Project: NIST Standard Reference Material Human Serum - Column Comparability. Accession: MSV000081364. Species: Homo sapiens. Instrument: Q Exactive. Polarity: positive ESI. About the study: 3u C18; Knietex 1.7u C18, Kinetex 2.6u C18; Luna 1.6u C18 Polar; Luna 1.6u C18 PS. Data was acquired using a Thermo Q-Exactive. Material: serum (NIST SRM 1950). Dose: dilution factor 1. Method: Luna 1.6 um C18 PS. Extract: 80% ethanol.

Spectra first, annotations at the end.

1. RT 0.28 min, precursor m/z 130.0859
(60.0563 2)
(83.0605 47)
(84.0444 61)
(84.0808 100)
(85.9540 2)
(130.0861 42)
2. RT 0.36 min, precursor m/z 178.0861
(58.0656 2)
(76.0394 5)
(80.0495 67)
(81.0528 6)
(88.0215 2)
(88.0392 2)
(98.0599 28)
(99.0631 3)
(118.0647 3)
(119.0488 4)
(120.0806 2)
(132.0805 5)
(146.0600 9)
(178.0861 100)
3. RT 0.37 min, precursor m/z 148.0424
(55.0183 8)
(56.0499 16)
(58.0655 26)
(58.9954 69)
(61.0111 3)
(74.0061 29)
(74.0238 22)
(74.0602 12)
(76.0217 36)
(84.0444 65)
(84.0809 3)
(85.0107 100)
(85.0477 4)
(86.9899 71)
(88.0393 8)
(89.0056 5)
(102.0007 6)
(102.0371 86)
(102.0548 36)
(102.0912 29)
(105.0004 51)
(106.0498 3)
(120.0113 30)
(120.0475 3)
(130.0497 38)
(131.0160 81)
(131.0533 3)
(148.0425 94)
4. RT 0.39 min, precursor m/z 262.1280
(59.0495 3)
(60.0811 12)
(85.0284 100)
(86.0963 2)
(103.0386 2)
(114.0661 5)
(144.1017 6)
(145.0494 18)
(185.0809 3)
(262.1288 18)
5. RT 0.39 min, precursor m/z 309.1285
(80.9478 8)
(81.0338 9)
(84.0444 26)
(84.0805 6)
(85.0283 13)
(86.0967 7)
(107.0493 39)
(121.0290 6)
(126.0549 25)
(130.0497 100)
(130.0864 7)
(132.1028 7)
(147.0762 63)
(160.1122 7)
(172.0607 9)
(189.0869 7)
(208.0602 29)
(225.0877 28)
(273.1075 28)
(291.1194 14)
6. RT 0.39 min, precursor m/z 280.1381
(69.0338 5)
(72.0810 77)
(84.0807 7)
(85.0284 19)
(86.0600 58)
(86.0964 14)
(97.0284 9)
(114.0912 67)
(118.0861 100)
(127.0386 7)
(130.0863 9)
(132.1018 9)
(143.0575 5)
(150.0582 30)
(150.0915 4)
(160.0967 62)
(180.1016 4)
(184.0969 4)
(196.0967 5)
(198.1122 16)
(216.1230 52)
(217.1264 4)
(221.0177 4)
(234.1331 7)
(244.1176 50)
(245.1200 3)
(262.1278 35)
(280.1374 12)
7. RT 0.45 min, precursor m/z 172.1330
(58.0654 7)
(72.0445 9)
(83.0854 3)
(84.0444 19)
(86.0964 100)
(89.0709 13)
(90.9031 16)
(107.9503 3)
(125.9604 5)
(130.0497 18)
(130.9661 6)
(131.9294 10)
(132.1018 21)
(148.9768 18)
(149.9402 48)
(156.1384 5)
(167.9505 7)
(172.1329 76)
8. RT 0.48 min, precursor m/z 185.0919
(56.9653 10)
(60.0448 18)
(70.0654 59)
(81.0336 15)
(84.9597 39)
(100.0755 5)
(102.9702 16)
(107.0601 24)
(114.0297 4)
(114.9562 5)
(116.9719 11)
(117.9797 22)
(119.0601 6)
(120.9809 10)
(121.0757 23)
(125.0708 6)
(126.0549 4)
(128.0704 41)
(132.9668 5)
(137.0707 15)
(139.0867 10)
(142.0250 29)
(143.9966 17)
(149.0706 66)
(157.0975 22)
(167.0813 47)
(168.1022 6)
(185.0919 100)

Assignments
1 (130.0859): C6H12NO2+; most likely C6H11NO2 as [M+H]+. No structure assigned. Confidence 0.98.
Possible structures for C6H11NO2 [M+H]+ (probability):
- Pipecolic acid, O=C(O)C1CCCCN1 (0.34)
- 2-iminohexanoic acid, CCCCC(=N)C(=O)O (0.05)
- 2-imino-3-methylpentanoic acid, CCC(C)C(=N)C(=O)O (0.04)
- not listed (0.57)
2 (178.0861): Ion formula C10H12NO2+; adduct and structure open. Confidence 0.98.
3 (148.0424): Ion formula C5H10NO2S+; adduct and structure open. Confidence 1.00.
4 (262.1280): [M+H]+ of CAR 4:1;O2, C11H19NO6 (rule-based lipid annotation). Possibly an in-source product of 6.
5 (309.1285): C11H21N2O8+; most likely C11H20N2O8 as [M+H]+. No structure assigned. Confidence 0.96.
Possible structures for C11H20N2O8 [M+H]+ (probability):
- NC(=O)CCC(NC(C=O)C(O)C(O)C(O)CO)C(=O)O (in silico) (0.13)
- NC(=O)CCC(NC1(CO)OC(CO)C(O)C1O)C(=O)O (0.06)
- NC(=O)CCC(NC1OC(CO)C(O)C(O)C1O)C(=O)O (0.05)
- NC(=O)CCC(N)C(=O)OC(C=O)C(O)C(O)C(O)CO (0.04)
- not listed (0.72)
6 (280.1381): Assigned ions: 118.0861 C5H12NO2+, 114.0912 C6H12NO+, 72.0810 C4H10N+. C11H22NO7+; most likely C11H21NO7 as [M+H]+. No structure assigned. Confidence 0.97.
Possible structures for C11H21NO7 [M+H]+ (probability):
- CC(C)C(NC(C=O)C(O)C(O)C(O)CO)C(=O)O (0.15)
- N-(1-deoxy-fructopyranos-1-yl)-valine betaine, CC(C)C(NCC1(O)OCC(O)C(O)C1O)C(=O)O (0.10)
- CC(C)C(NCC(=O)C(O)C(O)C(O)CO)C(=O)O (0.07)
- N-(1-Deoxy-1-fructosyl)valine, CC(C)C(NCC1(O)OC(CO)C(O)C1O)C(=O)O (0.05)
- CC(C)C(NC1OC(CO)C(O)C(O)C1O)C(=O)O (0.04)
- not listed (0.59)
7 (172.1330): C9H18NO2+; most likely C9H17NO2 as [M+H]+. No structure assigned. Confidence 0.92.
8 (185.0919): C8H13N2O3+; most likely C8H12N2O3 as [M+H]+. No structure assigned.
Possible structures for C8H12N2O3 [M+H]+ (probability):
- 3-[3-(hydroxymethyl)pyrazin-2-yl]propane-1,2-diol, OCc1nccnc1CC(O)CO (0.04)
- O=C1NC(CO)C(=O)N2CCCC12 (0.04)
- CC1(O)NC(=O)C2CCCN2C1=O (0.03)
- not listed (0.89)
